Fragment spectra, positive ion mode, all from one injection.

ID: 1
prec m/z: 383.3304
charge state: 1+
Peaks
107.0858[82] <C8H11+>
109.1014[92] <C8H13+>
119.0853[58] <C9H11+>
121.1015[61] <C9H13+>
133.1010[103] <C10H13+>
135.1168[91] <C10H15+>
145.1010[207] <C11H13+>
147.1165[179] <C11H15+>
157.1009[67] <C12H13+>
159.1172[213] <C12H15+>
161.1321[98] <C12H17+>
171.1149[123]
173.1328[187] <C13H17+>
185.1323[115] <C14H17+>
187.1474[118] <C14H19+>
199.1475[259] <C15H19+>
201.1636[162] <C15H21+>
203.1803[60] <C15H23+>
213.1630[320] <C16H21+>
215.1792[215] <C16H23+>
227.1796[320] <C17H23+>
229.1924[80]
239.1801[160] <C18H23+>
241.1948[75] <C18H25+>
253.1946[261] <C19H25+>
254.2027[220] <C19H26+•>
255.2106[294] <C19H27+>
256.2140[63]
257.2259[86] <C19H29+>
267.2122[98]
281.2265[391] <C21H29+>
282.2313[180]
283.2395[86]
365.3203[999] <C27H41+ (loss of H2O)>
366.3225[294]
383.3271[94] <C27H43O+ (precursor)>
END
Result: The ion is C27H43O+. Class: Steroids and steroid derivatives. Estimated probability 1.00. Retention time: 312 s.

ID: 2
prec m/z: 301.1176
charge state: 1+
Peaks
102.0920[51]
134.0550[50]
143.0696[49] <C7H11O3+>
157.0942[47]
162.0567[233]
166.0788[47]
173.0756[44]
187.0977[64]
193.0760[41] <C13H9N2+>
197.0845[132]
198.0766[87] <C9H12NO4+>
199.1205[67]
200.1068[89] <C13H14NO+>
212.0908[124] <C10H14NO4+ (loss of C6H3N)>
213.1024[206] <C13H13N2O+ (loss of C3H4O3)>
214.1000[47]
221.1042[53]
224.0634[84]
225.0652[82] <C13H9N2O2+ (loss of C3H8O2)>
226.0741[379] <C13H10N2O2+•>
227.0781[49]
227.1171[153] <C14H15N2O+ (loss of C2H2O3)>
228.1030[158]
229.0986[146]
237.1023[102] <C15H13N2O+ (loss of CH2O2 + H2O)>
238.0979[59]
239.0884[92]
240.0890[277] <C14H12N2O2+•>
241.0980[999] <C14H13N2O2+ (loss of C2H4O2)>
242.0996[146]
243.1056[56]
255.1140[339]
256.0987[461]
257.1025[106]
268.0849[66]
283.1071[50] <C16H15N2O3+ (loss of H2O)>
END
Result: The ion is C16H17N2O4+. Another ion of the same compound would help confirm this. Estimated probability 0.91. Retention time: 196 s.

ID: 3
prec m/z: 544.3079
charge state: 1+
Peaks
148.0040[999] <C2H7NNaO3S+>
149.0042[42]
544.3066[305] <C29H47NNaO5S+ (precursor)>
END
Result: The ion is C29H47NNaO5S+. Another ion of the same compound would help confirm this. Estimated probability 0.94. Retention time: 335 s.

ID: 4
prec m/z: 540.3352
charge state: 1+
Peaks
109.0997[94]
126.0210[270] <C2H8NO3S+>
133.1010[119] <C10H13+>
135.1161[95] <C10H15+>
145.1017[467] <C11H13+>
147.1181[130]
157.1018[121] <C12H13+>
159.1153[273]
171.1162[162] <C13H15+>
173.1299[95]
175.1451[159]
185.1317[152] <C14H17+>
199.1467[344]
201.1648[128]
208.0634[85] <C7H14NO4S+>
213.1639[251] <C16H21+>
215.1800[83] <C16H23+>
223.1488[80] <C17H19+>
227.1784[329]
241.1942[292] <C18H25+>
250.1102[261] <C10H20NO4S+>
253.1963[303]
254.1982[82]
255.2121[240]
267.2114[76] <C20H27+>
269.1901[119] <C19H25O+>
271.2048[116] <C19H27O+>
281.2254[119] <C21H29+>
351.3014[141]
353.2444[80]
379.2996[747] <C27H39O+>
380.3098[98]
410.2344[113] <C22H36NO4S+>
504.3131[999] <C29H46NO4S+ (loss of 2 H2O)>
505.3141[434]
506.3208[112]
END
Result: The ion is C29H50NO6S+. Estimated probability 0.99. Retention time: 287 s.

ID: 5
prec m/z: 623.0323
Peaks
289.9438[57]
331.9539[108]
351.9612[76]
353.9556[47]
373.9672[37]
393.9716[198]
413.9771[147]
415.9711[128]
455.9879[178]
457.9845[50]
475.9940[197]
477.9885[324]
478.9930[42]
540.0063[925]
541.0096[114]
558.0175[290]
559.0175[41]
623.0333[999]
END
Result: No annotation. Retention time: 162 s.

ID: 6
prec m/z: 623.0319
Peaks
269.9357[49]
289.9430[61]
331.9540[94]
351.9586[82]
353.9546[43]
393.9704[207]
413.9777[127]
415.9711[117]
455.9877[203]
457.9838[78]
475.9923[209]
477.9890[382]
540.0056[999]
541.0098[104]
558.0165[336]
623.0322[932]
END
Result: No annotation. Retention time: 195 s.

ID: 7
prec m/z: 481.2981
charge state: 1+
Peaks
107.0852[94] <C8H11+>
109.1019[88] <C8H13+>
121.1001[81]
133.1022[112]
135.1173[106] <C10H15+>
143.0849[65]
145.1010[213] <C11H13+>
147.1160[220] <C11H15+>
157.0993[78]
159.1174[249] <C12H15+>
161.1319[106] <C12H17+>
163.1474[79]
171.1164[110] <C13H15+>
173.1316[173] <C13H17+>
175.1481[73] <C13H19+>
185.1321[70] <C14H17+>
187.1488[70] <C14H19+>
199.1493[143]
201.1629[110] <C15H21+>
213.1640[200] <C16H21+>
215.1791[209] <C16H23+>
227.1775[153]
231.1736[73]
241.1956[87] <C18H25+>
253.1940[226] <C19H25+>
254.2033[110] <C19H26+•>
255.2102[317] <C19H27+>
257.2259[177] <C19H29+>
271.2075[104]
271.2408[106] <C20H31+>
281.2271[127] <C21H29+>
365.3192[999]
366.3242[283]
383.3304[372] <C27H43O+ (loss of H2O4S)>
384.3333[108]
463.2874[205] <C27H43O4S+ (loss of H2O)>
END
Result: Level 3: related to the [M+H-2H2O]+ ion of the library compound, CC(CCCC(C)(O)COS(=O)(=O)O)C1CCC2C3C(O)CC4CC(O)CCC4(C)C3CC(O)C12C, with -O (-15.9949 Da). Ion formula C27H45O5S+. The link is tentative. Retention time: 313 s.

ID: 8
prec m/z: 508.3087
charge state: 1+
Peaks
109.1012[171] <C8H13+>
121.1017[157] <C9H13+>
126.0227[999] <C2H8NO3S+>
133.1020[289] <C10H13+>
135.1175[233] <C10H15+>
145.1007[221] <C11H13+>
147.1164[297] <C11H15+>
159.1169[212] <C12H15+>
171.1165[291] <C13H15+>
173.1315[194] <C13H17+>
175.1495[253]
185.1302[286]
187.1485[505] <C14H19+>
189.1619[507]
199.1477[323] <C15H19+>
201.1641[157] <C15H21+>
208.0638[691] <C7H14NO4S+>
211.1512[262] <C13H23S+>
213.1618[418]
215.1797[291] <C16H23+>
225.1627[227]
227.1433[265] <C16H19O+>
227.1803[542] <C17H23+>
229.1608[210]
241.1597[171] <C17H21O+>
241.1953[795] <C18H25+>
242.1974[219]
243.1735[249] <C17H23O+>
245.1892[182] <C17H25O+>
262.1109[262] <C11H20NO4S+>
314.1408[204] <C15H24NO4S+>
347.2723[223] <C26H35+>
365.2845[579] <C26H37O+>
366.2849[192]
490.2994[819] <C28H44NO4S+ (loss of H2O)>
491.2984[289]
END
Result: The ion is C28H46NO5S+. Estimated probability 0.99. Retention time: 299 s.
Chance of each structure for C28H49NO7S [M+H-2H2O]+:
CCC1C(O)C2C3CCC(C(C)CCC(=O)NCCS(=O)(=O)O)C3(C)CC(O)C2C2(C)CCC(O)CC12, p=6%
CCC1C(O)C2C(CC(O)C3(C)C(C(C)CCC(=O)NCCS(=O)(=O)O)CCC23)C2(C)CCC(O)CC12 (in silico), p=4%
other, p=90%

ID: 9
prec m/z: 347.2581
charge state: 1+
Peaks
107.0873[260]
121.1025[237]
130.0812[71]
133.1012[235] <C10H13+>
135.1178[148]
145.1011[235] <C11H13+>
147.1173[332] <C11H15+>
148.1197[61]
149.1306[151]
153.0889[72]
159.1168[171] <C12H15+>
161.1328[343] <C12H17+>
162.1378[81]
163.1068[70]
167.1105[62]
173.1339[335]
174.1363[62]
175.1479[222] <C13H19+>
176.1478[100]
187.1478[100] <C14H19+>
199.1487[104] <C15H19+>
201.1671[103]
213.1692[72]
215.1831[78]
219.1355[132]
223.1385[59]
247.1720[117]
253.1986[74]
255.2101[999] <C19H27+ (loss of C3H8O3)>
256.2200[110]
257.2166[130]
273.2224[63] <C19H29O+ (loss of C3H6O2)>
283.2354[90]
293.2281[66]
329.2499[248]
330.2439[60]
END
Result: The ion is C22H35O3+. Estimated probability 1.00. Retention time: 301 s.
Chance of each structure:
CC1C(=O)OC2CC3C4CCC5CC(O)CCC5(C)C4CCC3(C)C21 as [M+H]+, p=13%
Dinordeoxycholic acid, CC(C(=O)O)C1CCC2C3CCC4CC(O)CCC4(C)C3CC(O)C12C as [M+H-H2O]+, p=6%
Bis-nor-chenodeoxycholic-acid, CC(C(=O)O)C1CCC2C3C(O)CC4CC(O)CCC4(C)C3CCC12C as [M+H-H2O]+, p=4%
other, p=77%

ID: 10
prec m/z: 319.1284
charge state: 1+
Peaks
198.0787[46]
199.0859[40] <C12H11N2O+>
212.0956[92]
213.1030[251] <C13H13N2O+>
225.0670[52]
226.0731[396] <C13H10N2O2+•>
227.0793[48]
227.1166[113]
228.0936[50]
229.0968[167] <C13H13N2O2+ (loss of C3H6O3)>
240.0875[173] <C11H14NO5+ (loss of C5H5N)>
241.0976[999] <C14H13N2O2+ (loss of C2H6O3)>
242.1007[225]
255.1126[175] <C15H15N2O2+ (loss of CH2O2 + H2O)>
256.0992[316]
257.1008[94]
283.1083[276] <C16H15N2O3+ (loss of 2 H2O)>
284.1099[43]
END
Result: Likely formula C16H18N2O5 ([M+H]+, ion C16H19N2O5+). Estimated probability 0.94. Retention time: 196 s.
Chance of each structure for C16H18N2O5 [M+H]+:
C=CC1=C(C)C(O)(C=C2NC(=O)C(CCC(=O)O)=C2C)NC1=O, p=10%
C=CC1=C(C)C(=O)NC1(O)C=C1NC(=O)C(CCC(=O)O)=C1C, p=8%
C=CC1=C(C)C(=O)NC1=CC1(O)NC(=O)C(CCC(=O)O)=C1C, p=5%
other, p=77%

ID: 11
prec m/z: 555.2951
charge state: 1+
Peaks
377.2832[54] <C22H42NaOS+>
457.3262[198]
458.3312[60]
475.3389[999] <C27H48NaO5+ (loss of SO3)>
476.3422[311]
477.3430[65]
502.2984[73]
END
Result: Likely formula C27H48O8S ([M+Na]+, ion C27H48NaO8S+). Estimated probability 0.96. Retention time: 281 s.

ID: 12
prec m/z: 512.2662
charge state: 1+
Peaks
119.0866[82]
126.0217[590] <C2H8NO3S+>
135.1184[113]
143.0845[94] <C11H11+>
147.1187[90]
157.1010[145] <C12H13+>
159.1178[199]
161.1302[148]
171.1176[109] <C13H15+>
173.1349[145] <C10H21S+>
183.1219[83]
185.1300[93]
189.1242[108]
197.1321[86] <C15H17+>
199.1473[227] <C15H19+>
208.0643[286] <C7H14NO4S+>
209.0721[91]
209.1311[194]
211.1471[238] <C16H19+>
213.1641[450] <C16H21+>
215.1780[215]
223.1482[122] <C17H19+>
225.1602[86]
227.1438[314] <C16H19O+>
227.1784[134] <C17H23+>
241.1594[123] <C17H21O+>
241.1911[85]
251.1811[88]
253.1622[85]
317.2287[103]
319.2424[441] <C24H31+>
335.2354[98]
337.2524[836] <C24H33O+>
351.2321[263]
369.2457[235]
462.2666[999]
END
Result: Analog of Taurocholic acid (CC(CCC(=O)NCCS(=O)(=O)O)C1CCC2C3C(O)CC4CC(O)CCC4(C)C3CC(O)C12C); mass difference -4.0313, -H4. Formula C26H41NO7S, [M+H]+. Likely change: four fewer hydrogens (two more double bonds or rings). The scaffold is a hypothesis. Retention time: 223 s.

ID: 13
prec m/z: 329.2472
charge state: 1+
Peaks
95.0863[98] <C7H11+>
105.0701[87] <C8H9+>
107.0861[124] <C8H11+>
109.1012[147] <C8H13+>
111.0798[52] <C7H11O+>
119.0854[104] <C9H11+>
121.1019[209] <C9H13+>
131.0855[100] <C10H11+>
133.1015[135] <C10H13+>
135.1156[98]
145.1020[294] <C11H13+>
147.1181[208]
149.1319[178] <C11H17+>
159.1174[324] <C12H15+>
161.1324[470] <C12H17+>
163.1474[103] <C12H19+>
167.1053[79]
171.1176[48] <C13H15+>
173.1308[420]
175.1486[248] <C13H19+>
185.1342[50]
187.1482[182] <C14H19+>
189.1627[71]
199.1488[99] <C15H19+>
200.1504[54]
201.1650[100]
213.1635[57] <C16H21+>
219.1385[107] <C14H19O2+>
227.1796[83] <C17H23+>
247.1670[63]
253.1938[96]
255.2110[999] <C19H27+ (loss of C3H6O2)>
256.2138[246]
283.2426[120] <C21H31+ (loss of CH2O2)>
311.2378[114] <C22H31O+ (loss of H2O)>
329.2484[152] <C22H33O2+ (precursor)>
END
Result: The ion is C22H33O2+. Estimated probability 1.00. May be an in-source fragment of scan 9. Retention time: 300 s.

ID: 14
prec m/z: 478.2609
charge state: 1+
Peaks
126.0218[457] <C2H8NO3S+>
135.1159[95] <C10H15+>
145.1010[97] <C11H13+>
147.0799[82] <C10H11O+>
147.1180[102]
157.1015[135] <C12H13+>
159.1171[146] <C12H15+>
161.0954[136] <C11H13O+>
163.1126[150] <C11H15O+>
173.0948[141]
173.1323[162] <C13H17+>
175.1124[199] <C12H15O+>
175.1485[124] <C13H19+>
177.1269[275] <C12H17O+>
183.1165[87] <C14H15+>
185.1326[92] <C14H17+>
189.1275[137] <C13H17O+>
189.1626[82]
197.1337[98]
199.1484[225] <C15H19+>
208.0633[318] <C7H14NO4S+>
209.1328[82] <C16H17+>
211.1487[158] <C16H19+>
215.1434[86] <C15H19O+>
217.1592[553] <C15H21O+>
229.1590[131] <C16H21O+>
257.1903[119] <C18H25O+>
295.2036[79]
317.2237[110]
335.2379[601] <C24H31O+>
336.2384[129]
342.1730[251] <C17H28NO4S+>
353.2478[999] <C24H33O2+>
354.2514[283]
460.2485[148]
478.2625[396] <C26H40NO5S+ (precursor)>
END
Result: Likely formula C26H39NO5S ([M+H]+, ion C26H40NO5S+). Estimated probability 0.91. Retention time: 284 s.
Chance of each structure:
CC(CCC(=O)NCCS(=O)(=O)O)C1CCC2C3C=CC4=CC(=O)CCC4(C)C3CCC12C as [M+H]+ (in silico), p=17%
CC(CCC(=O)NCCS(=O)(=O)O)C1CCC2C3C(O)CC4=CC(=O)CCC4(C)C3CCC12C as [M+H-H2O]+, p=6%
other, p=77%

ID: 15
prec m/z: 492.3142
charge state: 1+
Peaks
95.0872[163]
105.0712[170]
119.0834[166]
121.1019[171] <C9H13+>
123.1161[159] <C9H15+>
126.0219[999] <C2H8NO3S+>
133.0999[223]
135.1151[371]
147.1150[205]
149.1304[248]
159.1191[182]
163.1102[159]
173.1338[341]
175.1485[236] <C13H19+>
177.1278[282] <C12H17O+>
177.1625[277]
187.1486[317] <C14H19+>
189.1637[224] <C14H21+>
191.1812[269]
201.1613[178]
203.1789[199] <C15H23+>
208.0631[691] <C7H14NO4S+>
213.1616[192]
217.1603[195]
225.1626[162]
227.1808[209]
229.1588[155] <C16H21O+>
229.1950[532] <C17H25+>
231.1747[207] <C16H23O+>
243.1727[199]
243.2098[431] <C18H27+>
262.1102[161] <C11H20NO4S+>
288.1270[199] <C13H22NO4S+>
302.1421[151] <C14H24NO4S+>
367.3007[269] <C26H39O+>
492.3140[429] <C28H46NO4S+ (precursor)>
END
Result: The ion is C28H46NO4S+. Class: Steroids and steroid derivatives. Estimated probability 0.99. Retention time: 308 s.

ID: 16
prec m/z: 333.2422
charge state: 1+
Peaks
95.0859[128] <C7H11+>
105.0718[231]
107.0851[524] <C8H11+>
121.1015[237] <C9H13+>
131.0855[176] <C10H11+>
133.1001[246]
135.1168[192] <C10H15+>
143.0841[126]
145.1012[260] <C11H13+>
147.1153[187]
149.0965[164] <C10H13O+>
149.1332[999] <C11H17+>
150.1357[210]
157.1011[140] <C12H13+>
159.1162[457] <C12H15+>
161.1331[264] <C12H17+>
171.1173[296] <C13H15+>
173.1321[180] <C13H17+>
175.1484[164] <C13H19+>
185.1317[213] <C14H17+>
187.1136[128]
187.1486[149] <C14H19+>
197.1310[184]
199.1441[162]
209.1315[159]
215.1780[149]
233.1548[145]
239.1787[195] <C18H23+ (loss of C3H10O3)>
253.1949[217] <C19H25+ (loss of C2H8O3)>
255.2077[561]
271.2075[152]
279.2144[230]
289.2149[144] <C19H29O2+ (loss of C2H4O)>
297.2195[369]
315.2339[342]
333.2412[786] <C21H33O3+ (precursor)>
END
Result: The ion is C21H33O3+. Estimated probability 1.00. Retention time: 234 s.
Chance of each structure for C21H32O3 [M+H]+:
Alfaxalone, CC(=O)C1CCC2C3CCC4CC(O)CCC4(C)C3C(=O)CC12C, p=11%
etienic acid methyl ester, COC(=O)C1CCC2C3CC=C4CC(O)CCC4(C)C3CCC12C, p=3%
other, p=86%

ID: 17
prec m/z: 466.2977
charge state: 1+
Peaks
95.0851[97] <C7H11+>
107.0866[109]
109.1017[100] <C8H13+>
121.1013[162] <C9H13+>
126.0221[999] <C2H8NO3S+>
134.1034[125]
135.1178[508]
145.1023[97]
149.1315[165] <C11H17+>
159.1170[109] <C12H15+>
161.1342[106]
163.1111[189] <C11H15O+>
163.1493[267]
165.1275[95] <C11H17O+>
173.1324[128] <C13H17+>
177.1289[167]
189.1639[174] <C14H21+>
191.1419[105]
201.1644[93] <C15H21+>
203.1793[214] <C15H23+>
208.0634[430] <C7H14NO4S+>
213.1656[141]
215.1760[248]
217.1591[124] <C15H21O+>
222.0809[160]
227.1804[146] <C17H23+>
231.1736[151] <C16H23O+>
234.0750[94]
241.1951[176] <C18H25+>
248.0938[140]
276.1263[110] <C12H22NO4S+>
323.2744[441] <C24H35+>
341.2882[321] <C21H41OS+>
342.2916[115]
356.1905[132] <C18H30NO4S+>
466.2972[461] <C26H44NO4S+ (precursor)>
END
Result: Taurolithocholic acid, CC(CCC(=O)NCCS(=O)(=O)O)C1CCC2C3CCC4CC(O)CCC4(C)C3CCC12C or a close isomer (C26H45NO5S, [M+H-H2O]+). Estimated probability 0.96. Retention time: 309 s.
Chance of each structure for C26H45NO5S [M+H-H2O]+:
Taurolithocholic acid, CC(CCC(=O)NCCS(=O)(=O)O)C1CCC2C3CCC4CC(O)CCC4(C)C3CCC12C, p=41%
other, p=59%

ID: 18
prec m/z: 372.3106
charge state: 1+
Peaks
95.0886[35]
144.1021[190] <C7H14NO2+>
172.9564[51]
193.1896[35]
211.2040[64]
228.0557[36]
241.1932[47]
268.2645[544] <C17H34NO+>
269.2692[66]
270.2672[35]
313.2349[264]
314.2375[67]
315.2061[38]
372.3102[999] <C21H42NO4+ (precursor)>
END
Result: The ion is C21H42NO4+. Class: Fatty Acyls. Estimated probability 0.98. Retention time: 317 s.

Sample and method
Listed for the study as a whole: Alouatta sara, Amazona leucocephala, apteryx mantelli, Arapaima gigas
Instrument: maXis
Material: gall bladder
Order: pelecaniformes
Extract: methanol (100%)
Method: positive ESI, C18, maXis qTOF
Title: BileAcid - AnimalExtracts 88 positive
